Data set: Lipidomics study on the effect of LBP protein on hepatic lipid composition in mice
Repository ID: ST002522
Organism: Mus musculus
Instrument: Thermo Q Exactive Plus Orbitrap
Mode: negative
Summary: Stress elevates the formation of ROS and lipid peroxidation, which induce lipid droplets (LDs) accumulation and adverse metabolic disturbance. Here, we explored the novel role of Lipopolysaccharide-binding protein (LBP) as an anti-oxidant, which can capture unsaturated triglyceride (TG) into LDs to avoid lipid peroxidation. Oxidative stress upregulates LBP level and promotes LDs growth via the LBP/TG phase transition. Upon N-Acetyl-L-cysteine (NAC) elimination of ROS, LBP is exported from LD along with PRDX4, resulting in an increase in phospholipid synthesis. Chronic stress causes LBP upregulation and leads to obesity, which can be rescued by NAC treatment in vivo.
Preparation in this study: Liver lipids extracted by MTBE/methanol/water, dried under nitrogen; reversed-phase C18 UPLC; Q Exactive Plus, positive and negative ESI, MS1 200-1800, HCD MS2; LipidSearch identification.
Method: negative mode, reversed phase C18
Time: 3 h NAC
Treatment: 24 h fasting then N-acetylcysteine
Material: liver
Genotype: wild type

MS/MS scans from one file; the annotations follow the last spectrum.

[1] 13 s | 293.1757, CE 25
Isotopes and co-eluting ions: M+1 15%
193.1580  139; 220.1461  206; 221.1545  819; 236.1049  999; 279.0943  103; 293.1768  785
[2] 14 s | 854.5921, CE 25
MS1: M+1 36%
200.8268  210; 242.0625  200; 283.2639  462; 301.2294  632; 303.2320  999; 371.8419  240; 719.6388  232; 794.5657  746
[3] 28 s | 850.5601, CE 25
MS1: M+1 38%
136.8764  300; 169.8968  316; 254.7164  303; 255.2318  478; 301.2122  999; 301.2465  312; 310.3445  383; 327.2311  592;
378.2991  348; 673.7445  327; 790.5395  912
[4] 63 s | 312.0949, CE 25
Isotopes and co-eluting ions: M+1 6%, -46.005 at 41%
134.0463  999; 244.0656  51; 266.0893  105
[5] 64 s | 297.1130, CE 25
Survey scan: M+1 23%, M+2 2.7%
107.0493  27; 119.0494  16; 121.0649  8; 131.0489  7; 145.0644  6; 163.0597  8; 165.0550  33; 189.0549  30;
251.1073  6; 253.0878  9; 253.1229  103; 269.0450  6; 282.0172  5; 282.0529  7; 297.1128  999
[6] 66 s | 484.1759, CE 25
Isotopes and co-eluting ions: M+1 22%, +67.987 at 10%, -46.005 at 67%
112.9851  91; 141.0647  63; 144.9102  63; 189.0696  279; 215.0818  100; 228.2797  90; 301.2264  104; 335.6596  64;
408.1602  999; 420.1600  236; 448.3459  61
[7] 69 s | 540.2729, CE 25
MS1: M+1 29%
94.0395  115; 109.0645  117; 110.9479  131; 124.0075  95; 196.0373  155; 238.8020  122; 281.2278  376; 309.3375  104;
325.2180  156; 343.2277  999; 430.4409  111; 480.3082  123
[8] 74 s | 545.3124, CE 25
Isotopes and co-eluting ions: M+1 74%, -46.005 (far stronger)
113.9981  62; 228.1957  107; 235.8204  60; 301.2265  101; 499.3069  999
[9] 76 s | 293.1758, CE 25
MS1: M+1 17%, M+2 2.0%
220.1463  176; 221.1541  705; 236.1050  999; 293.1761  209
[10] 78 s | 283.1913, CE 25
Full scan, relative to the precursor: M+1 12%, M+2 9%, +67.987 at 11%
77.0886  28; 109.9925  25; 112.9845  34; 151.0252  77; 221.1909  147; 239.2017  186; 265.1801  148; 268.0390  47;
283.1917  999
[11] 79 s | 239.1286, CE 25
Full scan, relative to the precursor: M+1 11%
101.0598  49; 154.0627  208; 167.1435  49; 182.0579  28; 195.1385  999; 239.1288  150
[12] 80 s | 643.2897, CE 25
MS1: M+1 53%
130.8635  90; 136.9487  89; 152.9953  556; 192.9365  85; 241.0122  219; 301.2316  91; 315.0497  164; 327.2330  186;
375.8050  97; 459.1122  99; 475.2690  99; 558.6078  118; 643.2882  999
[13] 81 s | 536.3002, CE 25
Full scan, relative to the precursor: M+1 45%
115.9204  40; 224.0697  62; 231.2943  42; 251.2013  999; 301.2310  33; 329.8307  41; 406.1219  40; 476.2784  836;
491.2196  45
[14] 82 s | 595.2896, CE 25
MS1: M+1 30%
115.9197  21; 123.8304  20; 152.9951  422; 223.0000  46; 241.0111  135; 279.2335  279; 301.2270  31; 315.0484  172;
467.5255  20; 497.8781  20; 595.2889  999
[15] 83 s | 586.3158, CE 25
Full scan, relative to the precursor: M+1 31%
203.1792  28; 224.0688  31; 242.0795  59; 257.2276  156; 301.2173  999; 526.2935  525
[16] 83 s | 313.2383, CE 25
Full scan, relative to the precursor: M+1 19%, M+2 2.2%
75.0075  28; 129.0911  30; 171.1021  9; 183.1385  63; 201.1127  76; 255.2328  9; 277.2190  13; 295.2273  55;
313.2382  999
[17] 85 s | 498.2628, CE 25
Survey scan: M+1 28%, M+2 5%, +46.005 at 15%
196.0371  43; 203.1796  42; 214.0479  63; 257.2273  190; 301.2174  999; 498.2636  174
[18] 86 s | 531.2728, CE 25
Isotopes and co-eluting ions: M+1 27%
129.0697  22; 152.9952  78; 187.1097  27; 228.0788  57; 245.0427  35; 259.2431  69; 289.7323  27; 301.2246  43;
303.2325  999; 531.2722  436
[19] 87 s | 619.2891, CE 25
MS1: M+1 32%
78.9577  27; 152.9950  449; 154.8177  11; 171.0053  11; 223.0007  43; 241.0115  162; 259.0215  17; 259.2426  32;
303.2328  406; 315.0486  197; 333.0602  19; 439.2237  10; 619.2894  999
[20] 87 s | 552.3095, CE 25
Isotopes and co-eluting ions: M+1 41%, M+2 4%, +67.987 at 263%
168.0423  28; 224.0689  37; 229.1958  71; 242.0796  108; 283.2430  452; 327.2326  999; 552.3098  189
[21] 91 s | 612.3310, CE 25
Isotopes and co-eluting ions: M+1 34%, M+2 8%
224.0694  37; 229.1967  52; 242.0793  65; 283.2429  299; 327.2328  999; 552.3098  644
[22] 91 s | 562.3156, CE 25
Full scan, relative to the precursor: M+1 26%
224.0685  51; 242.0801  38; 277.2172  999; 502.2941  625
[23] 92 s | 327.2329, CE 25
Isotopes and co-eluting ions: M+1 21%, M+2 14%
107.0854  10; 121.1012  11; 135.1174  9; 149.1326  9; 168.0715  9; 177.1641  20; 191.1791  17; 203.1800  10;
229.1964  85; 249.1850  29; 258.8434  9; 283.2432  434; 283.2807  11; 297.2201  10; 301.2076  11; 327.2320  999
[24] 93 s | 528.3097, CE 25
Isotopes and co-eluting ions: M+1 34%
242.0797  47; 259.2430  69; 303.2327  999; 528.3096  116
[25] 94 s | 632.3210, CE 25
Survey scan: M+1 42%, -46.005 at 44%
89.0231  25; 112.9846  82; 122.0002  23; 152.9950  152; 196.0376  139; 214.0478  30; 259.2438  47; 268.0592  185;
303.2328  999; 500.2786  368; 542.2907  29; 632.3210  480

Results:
1 (293.1757): C17H25O4-; most likely C17H26O4 as [M-H]-. No structure assigned.
Peak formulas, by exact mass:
m/z 293.1768 precursor
m/z 236.1049 C13H16O4-•
m/z 221.1545 C14H21O2-
m/z 220.1461 C14H20O2-•
2 (854.5921): Head-group and chain ions give phosphatidylcholine: PC 18:0_20:4, C46H84NO8P, [M+HCOO]-.
Peak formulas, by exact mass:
m/z 303.2320 C20H31O2-
m/z 283.2639 C18H35O2-
3 (850.5601): [M+HCOO]- of PC 16:0_22:6, C46H80NO8P (rule-based lipid annotation).
Peak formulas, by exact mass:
m/z 790.5395 C45H77NO8P-
m/z 327.2311 C15H36O5P-
m/z 255.2318 C16H31O2-
4 (312.0949): Composition C11H14N5O6-; not identified further. Likely class: Purine nucleosides.
Peak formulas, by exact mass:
m/z 266.0893 C10H12N5O4-
5 (297.1130): Putatively Enterolactone (C18H18O4, [M-H]-): O=C1OCC(Cc2cccc(O)c2)C1Cc1cccc(O)c1. Class: Lignans, neolignans and related compounds > Furanoid lignans.
Peak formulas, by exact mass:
m/z 297.1128 precursor
m/z 253.1229 C17H17O2-
m/z 251.1073 C17H15O2-
m/z 189.0549 C11H9O3-
m/z 165.0550 C9H9O3-
m/z 121.0649 C8H9O-
m/z 119.0494 C8H7O-
m/z 107.0493 C7H7O-
6 (484.1759): Composition C21H30N3O8S-; not identified further. Likely class: Polypeptides.
Peak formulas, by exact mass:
m/z 420.1600 C20H26N3O5S-
m/z 408.1602 C19H26N3O5S-
m/z 215.0818 C12H11N2O2-
m/z 189.0696 C7H13N2O2S-
7 (540.2729): Lipid LPE 22:6;O (C27H44NO8P, [M-H]-); chains and positions are not fixed.
Peak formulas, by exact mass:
m/z 343.2277 C22H31O3-
m/z 325.2180 C22H29O2-
m/z 281.2278 C21H29-
m/z 196.0373 C5H11NO5P-
8 (545.3124): Composition C31H45O8-; not identified further.
Peak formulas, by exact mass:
m/z 499.3069 C30H43O6-
9 (293.1758): C17H25O4-; most likely C17H26O4 as [M-H]-. No structure assigned.
Structure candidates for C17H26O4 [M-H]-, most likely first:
CC(C)(C)C1=CC(O)(CCC(=O)O)C=C(C(C)(C)C)C1=O, p=37%
CCOC(=O)C1=CC(O)(C(C)(C)C)C(=O)C(C(C)(C)C)=C1, p=4%
(3,5-ditert-butyl-4-hydroxyphenyl) 3-hydroxypropanoate, CC(C)(C)c1cc(OC(=O)CCO)cc(C(C)(C)C)c1O, p=4%
none of these, p=55%
Peak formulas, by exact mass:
m/z 293.1761 precursor
m/z 236.1050 C13H16O4-•
m/z 221.1541 C14H21O2-
m/z 220.1463 C14H20O2-•
10 (283.1913): C16H27O4-; most likely C16H28O4 as [M-H]-. No structure assigned.
Peak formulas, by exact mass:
m/z 283.1917 precursor
m/z 265.1801 C16H25O3-
m/z 239.2017 C15H27O2-
m/z 221.1909 C15H25O-
11 (239.1286): C13H19O4-; most likely C13H20O4 as [M-H]-. No structure assigned.
Structure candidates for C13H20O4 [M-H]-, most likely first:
CC(C)CC(=O)C1=C(O)C(CC(C)C)OC1=O, p=7%
CC(C)(C)C(=O)C1(O)OC(=O)C=C1C(C)(C)C (in silico), p=7%
none of these, p=86%
Peak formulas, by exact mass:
m/z 239.1288 precursor
m/z 195.1385 C12H19O2-
m/z 167.1435 C11H19O-
m/z 154.0627 C8H10O3-•
m/z 101.0598 C5H9O2-
12 (643.2897): Lipid: LPI 22:6 (C31H49O12P, [M-H]-).
Peak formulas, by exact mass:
m/z 643.2882 precursor
m/z 475.2690 C27H39O7-
m/z 327.2330 C22H31O2-
m/z 241.0122 C6H10O8P-
m/z 152.9953 C3H6O5P-
13 (536.3002): [M+HCOO]- of LPC 16:2, C24H46NO7P (rule-based lipid annotation).
Peak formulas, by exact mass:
m/z 476.2784 C23H43NO7P-
m/z 251.2013 C16H27O2-
m/z 224.0697 C7H15NO5P-
14 (595.2896): lysophosphatidylinositol; LPI 18:2; C27H49O12P; [M-H]-.
Peak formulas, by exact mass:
m/z 595.2889 precursor
m/z 315.0484 C9H16O10P-
m/z 279.2335 C18H31O2-
m/z 241.0111 C6H10O8P-
m/z 152.9951 C3H6O5P-
15 (586.3158): lysophosphatidylcholine; LPC 20:5; C28H48NO7P; [M+HCOO]-.
Peak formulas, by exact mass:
m/z 526.2935 C27H45NO7P-
m/z 301.2173 C20H29O2-
m/z 257.2276 C19H29-
m/z 242.0795 C7H17NO6P-
16 (313.2383): Composition C18H33O4-; not identified further. Likely class: Fatty Acyls.
Peak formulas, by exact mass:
m/z 313.2382 precursor
m/z 295.2273 C18H31O3-
m/z 255.2328 C16H31O2-
m/z 201.1127 C10H17O4-
m/z 183.1385 C11H19O2-
m/z 171.1021 C9H15O3-
m/z 129.0911 C7H13O2-
17 (498.2628): [M-H]- of LPE 20:5, C25H42NO7P (rule-based lipid annotation).
Peak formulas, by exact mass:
m/z 498.2636 precursor
m/z 301.2174 C20H29O2-
m/z 257.2273 C19H29-
m/z 214.0479 C5H13NO6P-
m/z 203.1796 C15H23-
m/z 196.0371 C5H11NO5P-
18 (531.2728): Fragments are those of a lysophosphatidylglycerol. Mass fits LPG 20:4, C26H45O9P, as [M-H]-.
Peak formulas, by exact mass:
m/z 531.2722 precursor
m/z 303.2325 C20H31O2-
m/z 259.2431 C19H31-
m/z 152.9952 C3H6O5P-
19 (619.2891): LPI 20:4, C29H49O12P, [M-H]-; lysophosphatidylinositol by its class-specific fragments.
Peak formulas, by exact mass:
m/z 619.2894 precursor
m/z 315.0486 C9H16O10P-
m/z 303.2328 C20H31O2-
m/z 259.2426 C19H31-
m/z 241.0115 C6H10O8P-
m/z 223.0007 C6H8O7P-
m/z 152.9950 C3H6O5P-
20 (552.3095): Composition C29H47NO7P-; not identified further. Likely class: Glycerophospholipids.
Peak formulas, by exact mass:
m/z 552.3098 precursor
m/z 327.2326 C22H31O2-
m/z 283.2430 C21H31-
m/z 242.0796 C7H17NO6P-
m/z 229.1958 C17H25-
21 (612.3310): Fragments are those of a lysophosphatidylcholine. Mass fits LPC 22:6, C30H50NO7P, as [M+HCOO]-.
Peak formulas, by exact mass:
m/z 552.3098 C29H47NO7P-
m/z 327.2328 C22H31O2-
m/z 283.2429 C21H31-
m/z 242.0793 C7H17NO6P-
m/z 229.1967 C17H25-
22 (562.3156): LPC 18:3, C26H48NO7P, [M+HCOO]-; lysophosphatidylcholine by its class-specific fragments.
Peak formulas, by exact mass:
m/z 502.2941 C25H45NO7P-
m/z 277.2172 C18H29O2-
m/z 224.0685 C7H15NO5P-
23 (327.2329): Composition C22H31O2-; not identified further. Likely class: Fatty Acyls. May be an in-source fragment.
Peak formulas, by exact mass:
m/z 327.2320 precursor
m/z 283.2432 C21H31-
m/z 249.1850 C16H25O2-
m/z 229.1964 C17H25-
m/z 177.1641 C13H21-
24 (528.3097): Composition C27H47NO7P-; not identified further. Likely class: Glycerophospholipids.
Peak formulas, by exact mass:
m/z 528.3096 precursor
m/z 303.2327 C20H31O2-
m/z 259.2430 C19H31-
m/z 242.0797 C7H17NO6P-
25 (632.3210): Composition C30H51NO11P-; not identified further. Another ion of the same compound would help confirm this.
Peak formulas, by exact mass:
m/z 632.3210 precursor
m/z 500.2786 C25H43NO7P-
m/z 303.2328 C20H31O2-
m/z 268.0592 C8H15NO7P-
m/z 259.2438 C19H31-
m/z 196.0376 C5H11NO5P-
m/z 152.9950 C3H6O5P-
